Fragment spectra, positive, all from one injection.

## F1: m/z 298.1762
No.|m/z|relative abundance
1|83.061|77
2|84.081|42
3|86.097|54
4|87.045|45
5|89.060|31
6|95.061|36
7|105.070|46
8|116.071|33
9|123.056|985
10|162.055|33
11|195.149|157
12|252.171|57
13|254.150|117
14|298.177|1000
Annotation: C14H24N3O4+; most likely C14H23N3O4 as [M+H]+. No structure assigned. (p = 0.76). Retention 191 s.
Peak assignments: 83.061 C4H7N2+ | 84.081 C5H10N+ | 86.097 C5H12N+ | 87.045 C4H7O2+ | 105.070 C8H9+ | 123.056 C6H7N2O+ | 195.149 C11H19N2O+ | 252.171 C13H22N3O2+ (loss of CH2O2) | 254.150 C12H20N3O3+ (loss of C2H4O) | 298.177 C14H24N3O4+ precursor

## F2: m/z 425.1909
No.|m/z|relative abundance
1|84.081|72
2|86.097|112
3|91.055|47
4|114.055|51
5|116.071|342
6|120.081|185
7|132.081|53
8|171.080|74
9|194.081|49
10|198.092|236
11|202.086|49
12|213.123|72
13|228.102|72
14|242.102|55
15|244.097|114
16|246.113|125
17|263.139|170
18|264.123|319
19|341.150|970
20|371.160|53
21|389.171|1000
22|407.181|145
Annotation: C20H29N2O8+; most likely C20H28N2O8 as [M+H]+. No structure assigned. (p = 0.95). Retention 193 s.
Possible structures for C20H28N2O8 [M+H]+ (probability): 13% O=C(CNC(Cc1ccccc1)C(=O)N1CCCC1C(=O)O)C(O)C(O)C(O)CO (in silico) | 4% O=C(O)C1CCCN1C(=O)C(Cc1ccccc1)NCC1(O)OC(CO)C(O)C1O (in silico) | 83% other
Peak assignments: 84.081 C5H10N+ | 86.097 C5H12N+ | 91.055 C7H7+ | 114.055 C5H8NO2+ | 116.071 C5H10NO2+ | 120.081 C8H10N+ | 132.081 C9H10N+ | 171.080 C12H11O+ | 194.081 C10H12NO3+ | 198.092 C13H12NO+ | 202.086 C12H12NO2+ | 213.123 C10H17N2O3+ | 228.102 C14H14NO2+ | 242.102 C11H16NO5+ | 244.097 C14H14NO3+ | 246.113 C14H16NO3+ | 263.139 C14H19N2O3+ | 264.123 C14H18NO4+ | 341.150 C19H21N2O4+ (loss of CH8O4) | 371.160 C20H23N2O5+ (loss of 3 H2O) | 389.171 C20H25N2O6+ (loss of 2 H2O) | 407.181 C20H27N2O7+ (loss of H2O)

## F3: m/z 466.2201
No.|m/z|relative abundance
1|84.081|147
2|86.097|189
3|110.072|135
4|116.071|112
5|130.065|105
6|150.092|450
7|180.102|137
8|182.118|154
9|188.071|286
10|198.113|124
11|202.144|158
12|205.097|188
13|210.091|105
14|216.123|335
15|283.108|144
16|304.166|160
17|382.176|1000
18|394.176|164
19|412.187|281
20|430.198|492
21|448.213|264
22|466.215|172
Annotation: C22H32N3O8+; most likely C22H31N3O8 as [M+H]+. No structure assigned. (p = 0.92). Retention 194 s.
Possible structures for C22H31N3O8 [M+H]+ (probability): 8% CC(C)C(NCC(=O)C(O)C(O)C(O)CO)C(=O)NC(Cc1c[nH]c2ccccc12)C(=O)O (in silico) | 5% CC(C)C(NCC1(O)OC(CO)C(O)C1O)C(=O)NC(Cc1c[nH]c2ccccc12)C(=O)O (in silico) | 87% other
Peak assignments: 84.081 C5H10N+ | 86.097 C5H12N+ | 110.072 C5H8N3+ | 116.071 C5H10NO2+ | 130.065 C9H8N+ | 150.092 C9H12NO+ | 180.102 C10H14NO2+ | 182.118 C10H16NO2+ | 188.071 C11H10NO2+ | 198.113 C10H16NO3+ | 202.144 C10H20NO3+ | 205.097 C11H13N2O2+ | 210.091 C14H12NO+ | 216.123 C10H18NO4+ | 304.166 C16H22N3O3+ | 382.176 C21H24N3O4+ (loss of CH8O4) | 394.176 C22H24N3O4+ (loss of H8O4) | 412.187 C22H26N3O5+ (loss of 3 H2O) | 430.198 C22H28N3O6+ (loss of 2 H2O) | 466.215 C22H32N3O8+ precursor

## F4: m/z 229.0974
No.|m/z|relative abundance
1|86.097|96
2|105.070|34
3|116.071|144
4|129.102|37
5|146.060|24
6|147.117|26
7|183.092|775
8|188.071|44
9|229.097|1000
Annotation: Ion formula probably C13H13N2O2+. (p = 0.76). Retention 195 s.
Possible structures for C13H12N2O2 [M+H]+ (probability): 32% CC1=NC(C(=O)O)Cc2c1[nH]c1ccccc21 | 68% other
Peak assignments: 105.070 C8H9+ | 183.092 C12H11N2+ (loss of CH2O2) | 188.071 C11H10NO2+ (loss of C2H3N) | 229.097 C13H13N2O2+ precursor

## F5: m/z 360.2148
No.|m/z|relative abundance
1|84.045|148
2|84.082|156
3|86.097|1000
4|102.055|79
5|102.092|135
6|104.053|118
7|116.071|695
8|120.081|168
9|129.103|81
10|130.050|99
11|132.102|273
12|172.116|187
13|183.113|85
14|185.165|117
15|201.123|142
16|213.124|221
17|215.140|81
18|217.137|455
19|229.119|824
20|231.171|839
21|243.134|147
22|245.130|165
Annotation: C16H30N3O6+; most likely C16H29N3O6 as [M+H]+. No structure assigned. (p = 0.98). Retention 196 s.
Peak assignments: 84.045 C4H6NO+ | 84.082 C5H10N+ | 86.097 C5H12N+ | 102.055 C4H8NO2+ | 102.092 C5H12NO+ | 116.071 C5H10NO2+ | 120.081 C8H10N+ | 129.103 C6H13N2O+ | 130.050 C5H8NO3+ | 132.102 C6H14NO2+ | 183.113 C9H15N2O2+ | 185.165 C10H21N2O+ | 201.123 C9H17N2O3+ | 213.124 C10H17N2O3+ | 215.140 C10H19N2O3+ | 229.119 C10H17N2O4+ | 231.171 C11H23N2O3+ | 243.134 C11H19N2O4+

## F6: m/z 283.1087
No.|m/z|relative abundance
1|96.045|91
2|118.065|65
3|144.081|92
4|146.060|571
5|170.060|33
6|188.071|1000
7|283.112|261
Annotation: Ion formula C16H15N2O3+; adduct and structure open. (p = 0.94). Retention 196 s.
Possible structures for C16H15N2O3 [M]+ (probability): 23% O=C(O)C(Cc1c[nH]c2ccccc12)[n+]1cccc(O)c1 (in silico) | 77% other
Peak assignments: 96.045 C5H6NO+ | 118.065 C8H8N+ | 144.081 C10H10N+ | 146.060 C9H8NO+ | 188.071 C11H10NO2+ (loss of C5H5NO) | 283.112 C16H15N2O3+ precursor

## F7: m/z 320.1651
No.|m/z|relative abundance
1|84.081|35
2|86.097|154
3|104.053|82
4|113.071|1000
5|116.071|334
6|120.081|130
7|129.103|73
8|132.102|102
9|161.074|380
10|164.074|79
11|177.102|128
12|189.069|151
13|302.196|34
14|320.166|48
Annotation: C13H26N3O4S+; most likely C13H25N3O4S as [M+H]+. No structure assigned. (p = 0.99). Retention 196 s.
Possible structures for C13H25N3O4S [M+H]+ (probability): 8% Gly-Met-Leu, CSCCC(NC(=O)CN)C(=O)NC(CC(C)C)C(=O)O | 5% Gly-Met-Ile, CCC(C)C(NC(=O)C(CCSC)NC(=O)CN)C(=O)O | 87% other
Peak assignments: 86.097 C5H12N+ | 104.053 C4H10NS+ | 113.071 C5H9N2O+ | 116.071 C5H10NO2+ | 120.081 C8H10N+ | 129.103 C6H13N2O+ | 132.102 C6H14NO2+ | 161.074 C6H13N2OS+ | 164.074 C6H14NO2S+ | 177.102 C10H13N2O+ | 189.069 C7H13N2O2S+ | 320.166 C13H26N3O4S+ precursor

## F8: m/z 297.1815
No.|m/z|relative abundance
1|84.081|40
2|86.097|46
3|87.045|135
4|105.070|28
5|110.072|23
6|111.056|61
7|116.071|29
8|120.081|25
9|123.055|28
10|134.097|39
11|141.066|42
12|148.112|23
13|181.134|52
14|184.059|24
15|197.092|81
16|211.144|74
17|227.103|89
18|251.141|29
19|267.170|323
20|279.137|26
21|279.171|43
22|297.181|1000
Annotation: Ion formula probably C15H25N2O4+. Another ion of the same compound would help confirm this. (p = 0.78). Retention 197 s.
Peak assignments: 84.081 C5H10N+ | 86.097 C5H12N+ | 87.045 C4H7O2+ | 105.070 C8H9+ | 111.056 C5H7N2O+ | 116.071 C5H10NO2+ | 120.081 C8H10N+ | 123.055 C6H7N2O+ | 134.097 C9H12N+ | 141.066 C6H9N2O2+ | 148.112 C10H14N+ | 181.134 C10H17N2O+ | 197.092 C9H13N2O3+ | 211.144 C11H19N2O2+ (loss of C4H6O2) | 227.103 C10H15N2O4+ (loss of C5H10) | 267.170 C14H23N2O3+ (loss of CH2O) | 279.171 C15H23N2O3+ (loss of H2O) | 297.181 C15H25N2O4+ precursor

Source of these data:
Sample origin: Mus musculus
MS platform: Q Exactive
Study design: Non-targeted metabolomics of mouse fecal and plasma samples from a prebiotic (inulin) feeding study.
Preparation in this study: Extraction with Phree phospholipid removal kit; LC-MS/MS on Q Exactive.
Material: feces
Treatment: inulin prebiotic
Extract: Phree phospholipid removal kit
Data set: Plasma and Fecal Samples
